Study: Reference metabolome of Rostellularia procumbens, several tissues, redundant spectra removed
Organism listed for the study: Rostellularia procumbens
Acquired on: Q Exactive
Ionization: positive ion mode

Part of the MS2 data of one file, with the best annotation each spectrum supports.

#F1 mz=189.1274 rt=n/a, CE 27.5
105.0703: 35 C8H9+ loss of C5H8O; 119.0857: 47 C9H11+ loss of C4H6O; 131.0856: 38 C10H11+ loss of C3H6O; 145.1012: 24 C11H13+ loss of C2H4O; 147.0804: 17 C10H11O+ loss of C3H6; 147.1168: 58 C11H15+ loss of C2H2O; 156.0934: 43 C12H12+•; 161.1324: 22 C12H17+ loss of CO; 171.1168: 56 C13H15+ loss of H2O; 189.1273: 100 C13H17O+ (precursor)
Annotation?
The ion is C13H17O+. (p = 1.00)

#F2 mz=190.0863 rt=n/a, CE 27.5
69.0342: 7 C4H5O+; 85.0291: 10 C4H5O2+; 106.0655: 35 C7H8N+ loss of C4H4O2; 130.0650: 9 C9H8N+ loss of C2H4O2; 144.0807: 18 C10H10N+ loss of CH2O2; 149.0120: 6; 160.0757: 73 C10H10NO+ loss of CH2O; 162.0913: 65 C10H12NO+ loss of CO; 172.0752: 6 C11H10NO+ loss of H2O; 190.0861: 100 C11H12NO2+ (precursor)
Identity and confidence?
The ion is C11H12NO2+. (p = 0.98)

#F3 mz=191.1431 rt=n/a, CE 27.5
105.0702: 31 C8H9+ loss of C5H10O; 107.0859: 55 C8H11+ loss of C5H8O; 121.1014: 45 C9H13+ loss of C4H6O; 131.0857: 79 C10H11+ loss of C3H8O; 133.1013: 47 C10H13+ loss of C3H6O; 135.0806: 27 C9H11O+ loss of C4H8; 145.1012: 37 C11H13+ loss of C2H6O; 149.1326: 34 C11H17+ loss of C2H2O; 173.1327: 52 C13H17+ loss of H2O; 191.1430: 100 C13H19O+ (precursor)
Which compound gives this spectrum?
The ion is C13H19O+. (p = 1.00)

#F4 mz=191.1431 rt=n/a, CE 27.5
91.0548: 16 C7H7+; 105.0703: 23 C8H9+ loss of C5H10O; 107.0859: 81 C8H11+ loss of C5H8O; 121.1014: 21 C9H13+ loss of C4H6O; 131.0856: 40 C10H11+ loss of C3H8O; 133.1012: 54 C10H13+ loss of C3H6O; 145.1012: 16 C11H13+ loss of C2H6O; 149.1325: 16 C11H17+ loss of C2H2O; 173.1325: 26 C13H17+ loss of H2O; 191.1429: 100 C13H19O+ (precursor)
Best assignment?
The ion is C13H19O+. (p = 1.00)

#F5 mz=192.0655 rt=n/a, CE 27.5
118.0654: 5 C8H8N+ loss of C2H2O3; 132.0890: 8; 146.0600: 100 C9H8NO+ loss of CH2O2; 160.0506: 13; 177.0783: 7; 192.0641: 7 C10H10NO3+ (precursor)
What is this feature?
C10H10NO3+; most likely C10H9NO3 as [M+H]+. No structure assigned. Class: Indoles and derivatives. (p = 0.92).
Possible structures for C10H9NO3 [M+H]+ (probability): 0.19 (2-oxo-2,3-dihydro-1H-indol-3-yl)acetic acid, O=C(O)CC1C(O)=Nc2ccccc21; 0.06 2-oxo-1,2,3,4-tetrahydroquinoline-4-carboxylic acid, O=C(O)C1CC(O)=Nc2ccccc21; 0.75 other

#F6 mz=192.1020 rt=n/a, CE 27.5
132.9584: 3; 146.0600: 3 C9H8NO+ loss of C2H6O; 149.0835: 5 C9H11NO+•; 150.9689: 4; 177.0784: 46 C10H11NO2+•; 192.1018: 100 C11H14NO2+ (precursor)
What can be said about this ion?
The ion is C11H14NO2+. (p = 0.99)

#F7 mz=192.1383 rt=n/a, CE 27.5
72.0451: 6 C3H6NO+; 91.0547: 7 C7H7+ (*c1cccc(C)c1); 100.0761: 5 C5H10NO+ (*C(=O)N(CC)CC); 109.0651: 7 C7H9O+ loss of C5H9N; 119.0494: 100 C8H7O+ (*C(=O)c1cccc(C)c1); 192.1382: 48 C12H18NO+ (precursor)
Which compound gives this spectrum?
DEET, C12H17NO, [M+H]+, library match (level 2). SMILES CCN(CC)C(=O)c1cccc(C)c1 A positional isomer or stereoisomer could give the same spectrum. Class: Benzenoids / Benzene and substituted derivatives.

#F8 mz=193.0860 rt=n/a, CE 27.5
79.0549: 9 C6H7+; 103.0546: 12 C8H7+ loss of C3H6O3; 105.0340: 13 C7H5O+ loss of C4H8O2; 105.0702: 84 C8H9+ loss of C3H4O3; 115.0545: 18 C9H7+ loss of C2H6O3; 118.0415: 9; 133.0648: 79 C9H9O+ loss of C2H4O2; 143.0601: 9; 161.0597: 100 C10H9O2+ loss of CH4O; 193.0859: 12 C11H13O3+ (precursor)
What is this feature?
The ion is C11H13O3+. Class: Phenols. (p = 1.00)

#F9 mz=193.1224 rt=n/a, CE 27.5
67.0550: 42 C5H7+; 79.0549: 46 C6H7+; 81.0342: 100 C5H5O+; 91.0548: 80 C7H7+; 93.0705: 49 C7H9+; 95.0497: 51 C6H7O+ loss of C6H10O; 105.0703: 45 C8H9+ loss of C4H8O2; 133.1013: 87 C10H13+ loss of C2H4O2; 175.1119: 48 C12H15O+ loss of H2O; 193.1224: 46 C12H17O2+ (precursor)
What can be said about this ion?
The ion is C12H17O2+. (p = 1.00)

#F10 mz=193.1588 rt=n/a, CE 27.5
67.0550: 22 C5H7+; 93.0704: 37 C7H9+; 105.0702: 28 C8H9+ loss of C5H12O; 107.0859: 49 C8H11+ loss of C5H10O; 109.1015: 42 C8H13+ loss of C5H8O; 119.0857: 33 C9H11+ loss of C4H10O; 133.1012: 52 C10H13+ loss of C3H8O; 135.1168: 100 C10H15+ loss of C3H6O; 175.1481: 41 C13H19+ loss of H2O; 193.1586: 55 C13H21O+ (precursor)
Best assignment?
C13H21O+; most likely C13H20O as [M+H]+. No structure assigned. (p = 0.77).
Possible structures for C13H20O [M+H]+ (probability): 0.09 Ionone, CC(=O)C=CC1C(C)=CCCC1(C)C; 0.05 1-(3-methyl-6-prop-1-en-2-ylcyclohex-2-en-1-yl)propan-2-one, C=C(C)C1CCC(C)=CC1CC(C)=O; 0.04 pseudoionone, CC(=O)C=CC=C(C)CCC=C(C)C; 0.82 other

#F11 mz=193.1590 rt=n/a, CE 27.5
95.0861: 56 C7H11+ loss of C6H10O; 107.0860: 54 C8H11+ loss of C5H10O; 109.1016: 86 C8H13+ loss of C5H8O; 119.0859: 62 C9H11+ loss of C4H10O; 121.1015: 33 C9H13+ loss of C4H8O; 123.0808: 45 C8H11O+ loss of C5H10; 133.1013: 46 C10H13+ loss of C3H8O; 135.1170: 98 C10H15+ loss of C3H6O; 175.1483: 53 C13H19+ loss of H2O; 193.1589: 100 C13H21O+ (precursor)
Annotation?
The ion is C13H21O+. (p = 1.00).
Possible structures for C13H20O [M+H]+ (probability): 0.12 Ionone, CC(=O)C=CC1C(C)=CCCC1(C)C; 0.88 other

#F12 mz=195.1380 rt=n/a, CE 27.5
79.0550: 5 C6H7+; 89.0603: 7; 91.0548: 8 C7H7+; 93.0704: 13 C7H9+; 105.0703: 5 C8H9+ loss of C4H10O2; 107.0859: 100 C8H11+ loss of C4H8O2; 121.1014: 9 C9H13+ loss of C3H6O2; 135.1169: 79 C10H15+ loss of C2H4O2; 163.1118: 9 C11H15O+ loss of CH4O; 195.1381: 5 C12H19O2+ (precursor)
What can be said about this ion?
The ion is C12H19O2+. (p = 1.00)
